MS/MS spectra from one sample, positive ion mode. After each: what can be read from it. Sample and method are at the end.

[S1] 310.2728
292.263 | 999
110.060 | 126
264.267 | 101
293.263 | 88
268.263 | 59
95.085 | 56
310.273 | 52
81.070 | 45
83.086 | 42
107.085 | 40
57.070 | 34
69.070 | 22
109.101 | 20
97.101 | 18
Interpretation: Composition C19H36NO2+; not identified further. It comes off at 7.0 min.

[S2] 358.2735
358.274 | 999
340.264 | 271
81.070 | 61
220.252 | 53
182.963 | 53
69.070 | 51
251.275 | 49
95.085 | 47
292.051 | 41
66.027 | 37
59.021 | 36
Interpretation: Composition C23H36NO2+; not identified further. It comes off at 7.4 min.
Possible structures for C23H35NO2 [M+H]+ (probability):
CNC1=C2C=CC3C(CCC4(C)C(C(C)CO)CCC34)C2(C)CCC1=O, p=0.11
CCC1CCC2C3CCC4CC(O)(CC#N)C(=O)CC4(C)C3CCC12C, p=0.04
CC(=O)C1CCC2C3CCC4CC(O)(CC#N)CCC4(C)C3CCC12C, p=0.03
not listed, p=0.82

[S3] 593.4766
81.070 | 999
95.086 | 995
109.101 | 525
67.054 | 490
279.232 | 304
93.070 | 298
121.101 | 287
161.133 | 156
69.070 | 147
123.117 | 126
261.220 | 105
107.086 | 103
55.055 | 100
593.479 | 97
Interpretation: Composition C36H65O6+; not identified further. Class: Fatty Acyls. It comes off at 7.6 min.

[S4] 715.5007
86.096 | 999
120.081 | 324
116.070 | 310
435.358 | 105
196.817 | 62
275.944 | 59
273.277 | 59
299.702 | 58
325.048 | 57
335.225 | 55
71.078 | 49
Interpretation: C40H67N4O7+; most likely C40H66N4O7 as [M+H]+. No structure assigned. It comes off at 7.9 min.

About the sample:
Sample origin: Mus musculus
Mass spectrometer: Q Exactive
Study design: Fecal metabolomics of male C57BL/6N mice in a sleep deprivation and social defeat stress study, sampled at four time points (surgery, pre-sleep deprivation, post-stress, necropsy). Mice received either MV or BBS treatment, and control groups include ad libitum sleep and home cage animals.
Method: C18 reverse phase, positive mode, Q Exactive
Treatment: MV
Extract: methanol-water (1:1)
Time: surgery
Material: stool
Sleep: sleep deprivation
Latitude and longitude as deposited: 42.06 N, 87.67 W
Strain: C57BL/6N
Study: ONR Primary - Stool
